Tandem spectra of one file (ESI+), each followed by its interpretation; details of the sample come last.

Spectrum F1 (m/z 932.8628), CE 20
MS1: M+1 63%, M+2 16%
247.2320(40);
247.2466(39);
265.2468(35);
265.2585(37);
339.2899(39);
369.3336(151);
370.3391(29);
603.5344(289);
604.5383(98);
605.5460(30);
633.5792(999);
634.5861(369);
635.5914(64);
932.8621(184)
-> Composition C59H114NO6+; not identified further. (p = 1.00). Elutes at 600 s.
Fragment ions: 932.8621: precursor; 634.5861: C40H76NO4+; 633.5792: C41H77O4+; 603.5344: C39H71O4+

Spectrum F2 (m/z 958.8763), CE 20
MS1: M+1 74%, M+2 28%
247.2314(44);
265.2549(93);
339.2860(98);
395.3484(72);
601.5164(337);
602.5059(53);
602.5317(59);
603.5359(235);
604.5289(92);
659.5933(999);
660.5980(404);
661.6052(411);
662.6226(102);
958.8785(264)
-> Composition C61H116NO6+; not identified further. Class: Glycerolipids. (p = 0.99). Elutes at 601 s.
Fragment ions: 958.8785: precursor; 604.5289: C38H70NO4+; 603.5359: C39H71O4+; 601.5164: C39H69O4+; 265.2549: C18H33O+

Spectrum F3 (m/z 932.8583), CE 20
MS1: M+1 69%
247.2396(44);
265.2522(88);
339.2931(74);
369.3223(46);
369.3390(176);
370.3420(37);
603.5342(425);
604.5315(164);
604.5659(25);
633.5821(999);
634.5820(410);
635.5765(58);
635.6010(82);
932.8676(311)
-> Composition C59H114NO6+; not identified further. Class: Glycerolipids. (p = 1.00). Elutes at 602 s.
Fragment ions: 932.8676: precursor; 635.6010: C41H79O4+; 634.5820: C40H76NO4+; 633.5821: C41H77O4+; 604.5315: C38H70NO4+; 603.5342: C39H71O4+; 369.3390: C23H45O3+; 339.2931: C21H39O3+; 265.2522: C18H33O+

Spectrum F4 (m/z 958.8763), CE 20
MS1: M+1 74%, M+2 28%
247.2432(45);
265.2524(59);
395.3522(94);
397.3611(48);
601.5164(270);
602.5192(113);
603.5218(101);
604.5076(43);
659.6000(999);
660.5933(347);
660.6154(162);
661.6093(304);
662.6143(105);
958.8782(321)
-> Composition C61H116NO6+; not identified further. Class: Glycerolipids. (p = 1.00). Elutes at 602 s.
Fragment ions: 958.8782: precursor; 660.6154: C39H82NO6+; 660.5933: C42H78NO4+; 659.6000: C43H79O4+; 601.5164: C39H69O4+; 395.3522: C25H47O3+; 265.2524: C18H33O+; 247.2432: C18H31+

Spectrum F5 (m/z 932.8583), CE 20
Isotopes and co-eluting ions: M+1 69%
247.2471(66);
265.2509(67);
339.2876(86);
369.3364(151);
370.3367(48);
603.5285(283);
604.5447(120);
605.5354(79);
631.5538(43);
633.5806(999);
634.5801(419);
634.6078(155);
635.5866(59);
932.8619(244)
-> Composition C59H114NO6+; not identified further. (p = 1.00). Elutes at 602 s.
Fragment ions: 932.8619: precursor; 634.5801: C40H76NO4+; 633.5806: C41H77O4+; 370.3367: C22H44NO3+; 369.3364: C23H45O3+

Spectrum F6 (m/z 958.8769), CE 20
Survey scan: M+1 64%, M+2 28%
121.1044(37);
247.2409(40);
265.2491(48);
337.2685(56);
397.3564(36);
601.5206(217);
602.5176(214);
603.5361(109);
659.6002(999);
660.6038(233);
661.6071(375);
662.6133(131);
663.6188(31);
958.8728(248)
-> Composition C61H116NO6+; not identified further. (p = 1.00). Elutes at 602 s.
Fragment ions: 659.6002: C43H79O4+; 603.5361: C39H71O4+; 602.5176: C38H68NO4+; 601.5206: C39H69O4+

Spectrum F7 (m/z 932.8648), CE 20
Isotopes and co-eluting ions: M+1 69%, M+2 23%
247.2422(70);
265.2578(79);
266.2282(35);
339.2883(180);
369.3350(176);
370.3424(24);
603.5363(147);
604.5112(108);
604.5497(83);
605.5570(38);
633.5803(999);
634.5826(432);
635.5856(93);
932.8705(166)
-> Composition C59H114NO6+; not identified further. (p = 1.00). Elutes at 602 s.
Fragment ions: 932.8705: precursor; 633.5803: C41H77O4+; 604.5497: C35H74NO6+; 603.5363: C39H71O4+; 369.3350: C23H45O3+; 339.2883: C21H39O3+; 247.2422: C18H31+

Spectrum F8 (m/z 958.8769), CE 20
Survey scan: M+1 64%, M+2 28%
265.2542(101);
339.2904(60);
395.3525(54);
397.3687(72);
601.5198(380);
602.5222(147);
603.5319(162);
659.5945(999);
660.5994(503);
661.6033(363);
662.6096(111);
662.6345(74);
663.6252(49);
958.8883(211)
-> Composition C61H116NO6+; not identified further. (p = 1.00). Elutes at 603 s.
Fragment ions: 958.8883: precursor; 660.5994: C42H78NO4+; 659.5945: C43H79O4+; 601.5198: C39H69O4+; 397.3687: C25H49O3+; 395.3525: C25H47O3+; 339.2904: C21H39O3+; 265.2542: C18H33O+

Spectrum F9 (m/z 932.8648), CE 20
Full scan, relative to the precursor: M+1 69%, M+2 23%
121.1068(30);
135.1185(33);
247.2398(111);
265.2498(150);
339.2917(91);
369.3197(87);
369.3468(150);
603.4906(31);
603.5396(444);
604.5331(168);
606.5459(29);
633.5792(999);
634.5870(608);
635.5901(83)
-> Level 3: TG 56:2 | C59H110O6 | [M+NH4]+. Sum composition; the individual chains are not resolved. Elutes at 603 s.
Fragment ions: 633.5792: C41H77O4+; 604.5331: C38H70NO4+; 603.5396: C39H71O4+; 369.3197: C26H41O+; 339.2917: C21H39O3+

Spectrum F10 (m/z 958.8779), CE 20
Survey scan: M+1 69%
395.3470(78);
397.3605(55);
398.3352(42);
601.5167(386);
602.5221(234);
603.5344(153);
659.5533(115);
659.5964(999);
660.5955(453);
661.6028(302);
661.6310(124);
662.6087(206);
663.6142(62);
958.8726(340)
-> Composition C61H116NO6+; not identified further. Class: Glycerolipids. (p = 1.00). Elutes at 603 s.
Fragment ions: 662.6087: C42H80NO4+; 660.5955: C42H78NO4+; 659.5964: C43H79O4+; 603.5344: C39H71O4+; 602.5221: C38H68NO4+; 601.5167: C39H69O4+

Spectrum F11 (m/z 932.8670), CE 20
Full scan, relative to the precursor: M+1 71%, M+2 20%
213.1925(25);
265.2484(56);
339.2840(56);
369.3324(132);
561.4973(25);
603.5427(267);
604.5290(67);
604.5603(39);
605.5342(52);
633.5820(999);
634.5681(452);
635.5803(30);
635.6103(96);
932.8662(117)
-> Level 3: TG 56:2 | C59H110O6 | [M+NH4]+. Elutes at 603 s.
Fragment ions: 932.8662: precursor; 633.5820: C41H77O4+; 604.5290: C38H70NO4+; 603.5427: C39H71O4+

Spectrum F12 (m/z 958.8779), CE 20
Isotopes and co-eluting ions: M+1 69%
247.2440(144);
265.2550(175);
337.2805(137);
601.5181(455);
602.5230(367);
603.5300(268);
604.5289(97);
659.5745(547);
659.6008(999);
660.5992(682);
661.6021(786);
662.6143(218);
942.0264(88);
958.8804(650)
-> Composition C61H116NO6+; not identified further. Class: Glycerolipids. (p = 0.96). Elutes at 603 s.
Fragment ions: 958.8804: precursor; 662.6143: C42H80NO4+; 660.5992: C42H78NO4+; 659.6008: C43H79O4+; 602.5230: C38H68NO4+; 601.5181: C39H69O4+; 265.2550: C18H33O+; 247.2440: C18H31+

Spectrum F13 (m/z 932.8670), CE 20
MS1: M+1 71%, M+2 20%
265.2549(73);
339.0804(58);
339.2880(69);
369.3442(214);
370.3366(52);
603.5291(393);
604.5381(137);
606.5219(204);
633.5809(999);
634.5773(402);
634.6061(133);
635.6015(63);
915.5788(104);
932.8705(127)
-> Composition C59H114NO6+; not identified further. Class: Glycerolipids. (p = 1.00). Elutes at 604 s.
Fragment ions: 932.8705: precursor; 635.6015: C41H79O4+; 634.5773: C40H76NO4+; 633.5809: C41H77O4+; 604.5381: C38H70NO4+; 370.3366: C22H44NO3+; 339.2880: C21H39O3+; 265.2549: C18H33O+

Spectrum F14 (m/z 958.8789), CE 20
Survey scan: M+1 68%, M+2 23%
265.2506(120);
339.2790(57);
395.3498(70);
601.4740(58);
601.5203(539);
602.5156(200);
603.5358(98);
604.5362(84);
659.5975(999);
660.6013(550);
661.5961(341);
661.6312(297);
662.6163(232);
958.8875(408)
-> Composition C61H116NO6+; not identified further. (p = 0.99). Elutes at 604 s.
Fragment ions: 958.8875: precursor; 662.6163: C42H80NO4+; 660.6013: C42H78NO4+; 659.5975: C43H79O4+; 604.5362: C38H70NO4+; 603.5358: C39H71O4+; 602.5156: C38H68NO4+; 601.5203: C39H69O4+

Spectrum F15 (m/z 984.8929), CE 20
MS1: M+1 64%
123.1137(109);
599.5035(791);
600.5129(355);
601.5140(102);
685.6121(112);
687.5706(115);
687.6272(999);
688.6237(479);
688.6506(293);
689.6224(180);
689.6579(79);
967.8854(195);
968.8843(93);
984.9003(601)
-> Composition C63H118NO6+; not identified further. (p = 1.00). Elutes at 604 s.
Fragment ions: 984.9003: precursor; 688.6506: C41H86NO6+; 688.6237: C44H82NO4+; 687.6272: C45H83O4+; 685.6121: C45H81O4+; 599.5035: C39H67O4+

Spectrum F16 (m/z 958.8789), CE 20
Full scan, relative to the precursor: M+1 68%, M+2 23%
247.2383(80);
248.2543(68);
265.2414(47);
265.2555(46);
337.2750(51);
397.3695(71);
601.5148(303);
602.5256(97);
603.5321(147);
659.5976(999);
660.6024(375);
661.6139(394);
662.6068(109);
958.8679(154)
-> Composition C61H116NO6+; not identified further. (p = 1.00). Elutes at 604 s.
Fragment ions: 661.6139: C43H81O4+; 659.5976: C43H79O4+; 603.5321: C39H71O4+; 397.3695: C25H49O3+; 337.2750: C21H37O3+; 265.2555: C18H33O+

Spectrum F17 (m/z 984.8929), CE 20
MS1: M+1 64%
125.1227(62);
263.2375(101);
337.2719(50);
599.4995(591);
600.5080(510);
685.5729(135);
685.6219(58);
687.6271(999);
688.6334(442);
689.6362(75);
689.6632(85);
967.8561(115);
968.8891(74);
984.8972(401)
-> Composition C63H118NO6+; not identified further. (p = 1.00). Elutes at 604 s.
Fragment ions: 984.8972: precursor; 687.6271: C45H83O4+; 685.6219: C45H81O4+; 263.2375: C18H31O+

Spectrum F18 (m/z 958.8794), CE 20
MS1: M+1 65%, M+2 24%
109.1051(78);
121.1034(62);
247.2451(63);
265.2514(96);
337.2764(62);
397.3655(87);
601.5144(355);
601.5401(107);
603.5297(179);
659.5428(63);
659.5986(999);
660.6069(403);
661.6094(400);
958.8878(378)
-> Composition C61H116NO6+; not identified further. (p = 1.00). Elutes at 605 s.
Fragment ions: 958.8878: precursor; 659.5986: C43H79O4+; 601.5401: C36H73O6+; 337.2764: C21H37O3+; 247.2451: C18H31+

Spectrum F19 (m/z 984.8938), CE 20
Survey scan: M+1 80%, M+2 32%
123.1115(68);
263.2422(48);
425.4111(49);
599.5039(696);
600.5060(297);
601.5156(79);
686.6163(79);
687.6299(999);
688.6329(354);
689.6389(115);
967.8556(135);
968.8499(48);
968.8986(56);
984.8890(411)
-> Composition C63H118NO6+; not identified further. Class: Glycerolipids. (p = 1.00). Elutes at 605 s.
Fragment ions: 984.8890: precursor; 687.6299: C45H83O4+; 686.6163: C44H80NO4+; 599.5039: C39H67O4+

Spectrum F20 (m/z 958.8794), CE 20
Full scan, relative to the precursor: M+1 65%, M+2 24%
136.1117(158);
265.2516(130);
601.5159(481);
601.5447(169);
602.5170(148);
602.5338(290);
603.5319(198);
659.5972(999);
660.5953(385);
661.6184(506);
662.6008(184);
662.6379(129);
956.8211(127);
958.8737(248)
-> Composition C61H116NO6+; not identified further. (p = 0.97). Elutes at 605 s.
Fragment ions: 958.8737: precursor; 661.6184: C43H81O4+; 660.5953: C42H78NO4+; 659.5972: C43H79O4+; 602.5338: C35H72NO6+; 601.5447: C36H73O6+; 265.2516: C18H33O+

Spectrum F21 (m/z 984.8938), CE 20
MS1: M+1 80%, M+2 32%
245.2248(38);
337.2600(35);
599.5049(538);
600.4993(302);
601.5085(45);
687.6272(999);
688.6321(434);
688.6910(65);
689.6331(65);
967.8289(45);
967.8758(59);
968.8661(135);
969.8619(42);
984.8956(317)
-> Composition C63H118NO6+; not identified further. (p = 1.00). Elutes at 605 s.
Fragment ions: 984.8956: precursor; 968.8661: C62H114NO6+ (CH4 lost); 967.8758: C63H115O6+ (NH3 lost); 687.6272: C45H83O4+; 600.4993: C38H66NO4+; 599.5049: C39H67O4+

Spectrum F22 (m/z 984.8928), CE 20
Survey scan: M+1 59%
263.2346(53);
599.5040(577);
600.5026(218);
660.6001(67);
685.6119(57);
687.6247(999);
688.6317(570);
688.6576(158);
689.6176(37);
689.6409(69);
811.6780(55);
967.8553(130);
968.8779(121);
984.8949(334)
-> Composition C63H118NO6+; not identified further. (p = 1.00). Elutes at 606 s.
Fragment ions: 984.8949: precursor; 688.6576: C45H86NO3+; 688.6317: C44H82NO4+; 685.6119: C45H81O4+; 660.6001: C42H78NO4+; 600.5026: C38H66NO4+; 599.5040: C39H67O4+

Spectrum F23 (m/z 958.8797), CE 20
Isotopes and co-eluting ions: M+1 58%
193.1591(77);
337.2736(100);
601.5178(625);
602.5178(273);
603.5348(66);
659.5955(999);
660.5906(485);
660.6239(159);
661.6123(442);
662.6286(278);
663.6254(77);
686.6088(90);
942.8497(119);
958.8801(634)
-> Composition C61H116NO6+; not identified further. (p = 1.00). Elutes at 606 s.
Fragment ions: 958.8801: precursor; 942.8497: C60H112NO6+ (CH4 lost); 686.6088: C44H80NO4+; 661.6123: C43H81O4+; 660.5906: C42H78NO4+; 659.5955: C43H79O4+; 603.5348: C39H71O4+; 602.5178: C38H68NO4+; 601.5178: C39H69O4+; 337.2736: C21H37O3+; 193.1591: C13H21O+

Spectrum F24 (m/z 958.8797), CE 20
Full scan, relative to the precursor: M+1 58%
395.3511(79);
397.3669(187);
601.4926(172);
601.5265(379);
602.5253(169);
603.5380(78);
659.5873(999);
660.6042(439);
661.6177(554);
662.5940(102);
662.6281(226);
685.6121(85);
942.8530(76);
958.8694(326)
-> Composition C61H116NO6+; not identified further. Class: Glycerolipids. (p = 0.97). Elutes at 606 s.
Fragment ions: 942.8530: C60H112NO6+ (CH4 lost); 685.6121: C45H81O4+; 661.6177: C43H81O4+; 603.5380: C39H71O4+; 601.5265: C39H69O4+; 397.3669: C25H49O3+; 395.3511: C25H47O3+

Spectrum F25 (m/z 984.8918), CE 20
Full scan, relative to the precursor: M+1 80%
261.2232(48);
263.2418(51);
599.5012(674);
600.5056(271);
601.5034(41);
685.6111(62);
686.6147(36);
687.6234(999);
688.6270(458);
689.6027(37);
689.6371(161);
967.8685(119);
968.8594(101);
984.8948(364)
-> Composition C63H118NO6+; not identified further. (p = 1.00). Elutes at 607 s.
Fragment ions: 984.8948: precursor; 967.8685: C63H115O6+ (NH3 lost); 685.6111: C45H81O4+; 599.5012: C39H67O4+; 261.2232: C18H29O+

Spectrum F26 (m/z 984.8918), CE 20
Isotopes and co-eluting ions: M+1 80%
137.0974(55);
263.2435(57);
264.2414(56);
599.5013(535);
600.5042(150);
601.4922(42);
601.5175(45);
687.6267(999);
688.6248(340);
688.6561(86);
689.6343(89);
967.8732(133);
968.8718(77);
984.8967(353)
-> Composition C63H118NO6+; not identified further. (p = 1.00). Elutes at 607 s.
Fragment ions: 984.8967: precursor; 968.8718: C62H114NO6+ (CH4 lost); 967.8732: C63H115O6+ (NH3 lost); 688.6248: C44H82NO4+; 687.6267: C45H83O4+; 601.5175: C39H69O4+; 599.5013: C39H67O4+; 137.0974: C9H13O+

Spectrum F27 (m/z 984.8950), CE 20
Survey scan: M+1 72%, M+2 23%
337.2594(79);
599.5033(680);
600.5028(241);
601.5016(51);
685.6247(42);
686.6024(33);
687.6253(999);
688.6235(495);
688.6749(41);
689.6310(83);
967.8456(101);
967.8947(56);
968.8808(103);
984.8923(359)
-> Composition C63H118NO6+; not identified further. (p = 1.00). Elutes at 607 s.
Fragment ions: 984.8923: precursor; 688.6235: C44H82NO4+; 600.5028: C38H66NO4+; 599.5033: C39H67O4+; 337.2594: C17H37O6+

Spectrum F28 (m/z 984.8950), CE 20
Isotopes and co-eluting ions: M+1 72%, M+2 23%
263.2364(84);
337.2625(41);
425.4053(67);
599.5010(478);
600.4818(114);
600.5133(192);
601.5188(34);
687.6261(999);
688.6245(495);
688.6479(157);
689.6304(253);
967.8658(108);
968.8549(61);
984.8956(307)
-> Composition C63H118NO6+; not identified further. (p = 1.00). Elutes at 607 s.
Fragment ions: 984.8956: precursor; 967.8658: C63H115O6+ (NH3 lost); 688.6479: C41H86NO6+; 688.6245: C44H82NO4+; 687.6261: C45H83O4+; 599.5010: C39H67O4+; 263.2364: C18H31O+

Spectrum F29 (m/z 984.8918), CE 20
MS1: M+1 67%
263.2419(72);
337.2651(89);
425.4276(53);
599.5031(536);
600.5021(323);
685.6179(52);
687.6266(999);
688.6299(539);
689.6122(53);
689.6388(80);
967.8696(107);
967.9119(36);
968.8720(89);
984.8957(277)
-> Composition C63H118NO6+; not identified further. Class: Glycerolipids. (p = 1.00). Elutes at 608 s.
Fragment ions: 984.8957: precursor; 968.8720: C62H114NO6+ (CH4 lost); 967.8696: C63H115O6+ (NH3 lost); 689.6122: C44H81O5+; 688.6299: C44H82NO4+; 687.6266: C45H83O4+; 685.6179: C45H81O4+; 600.5021: C38H66NO4+; 599.5031: C39H67O4+

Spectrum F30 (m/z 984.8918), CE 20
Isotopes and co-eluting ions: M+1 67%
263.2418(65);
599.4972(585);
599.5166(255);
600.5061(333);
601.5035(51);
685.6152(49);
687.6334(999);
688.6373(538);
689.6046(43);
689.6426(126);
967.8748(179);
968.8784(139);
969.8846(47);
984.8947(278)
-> Composition C63H118NO6+; not identified further. (p = 1.00). Elutes at 608 s.
Fragment ions: 984.8947: precursor; 967.8748: C63H115O6+ (NH3 lost); 687.6334: C45H83O4+; 685.6152: C45H81O4+; 600.5061: C38H66NO4+

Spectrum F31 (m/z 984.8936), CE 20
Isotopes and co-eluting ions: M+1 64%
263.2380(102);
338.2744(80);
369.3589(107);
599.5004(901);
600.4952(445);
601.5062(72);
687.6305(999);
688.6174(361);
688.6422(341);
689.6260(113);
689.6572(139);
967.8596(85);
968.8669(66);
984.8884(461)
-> Lipid: TG 60:4 (C63H114O6, [M+NH4]+). Only the total of carbons and double bonds is known. Elutes at 608 s.
Fragment ions: 968.8669: C62H114NO6+ (CH4 lost); 687.6305: C45H83O4+; 263.2380: C18H31O+

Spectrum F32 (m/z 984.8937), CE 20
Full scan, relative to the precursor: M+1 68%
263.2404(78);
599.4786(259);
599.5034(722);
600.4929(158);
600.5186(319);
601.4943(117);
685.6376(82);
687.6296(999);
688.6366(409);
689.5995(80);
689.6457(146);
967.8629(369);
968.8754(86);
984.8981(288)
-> Composition C63H118NO6+; not identified further. Class: Glycerolipids. (p = 1.00). Elutes at 609 s.
Fragment ions: 984.8981: precursor; 968.8754: C62H114NO6+ (CH4 lost); 689.6457: C45H85O4+; 687.6296: C45H83O4+; 685.6376: C42H85O6+; 600.5186: C35H70NO6+; 599.5034: C39H67O4+; 263.2404: C18H31O+

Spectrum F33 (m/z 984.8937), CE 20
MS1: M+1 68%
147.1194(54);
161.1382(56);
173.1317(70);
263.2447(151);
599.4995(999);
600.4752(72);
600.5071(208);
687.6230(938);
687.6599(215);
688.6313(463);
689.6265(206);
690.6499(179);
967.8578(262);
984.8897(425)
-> Composition C63H118NO6+; not identified further. (p = 1.00). Elutes at 609 s.
Fragment ions: 984.8897: precursor; 688.6313: C44H82NO4+; 600.5071: C38H66NO4+; 173.1317: C13H17+

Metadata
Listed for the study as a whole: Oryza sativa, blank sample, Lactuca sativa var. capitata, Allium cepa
Acquired on: Waters Xevo G2 Q-Tof
Run details: tissue: flower bud, flower; organism: Glehnia littoralis
Title: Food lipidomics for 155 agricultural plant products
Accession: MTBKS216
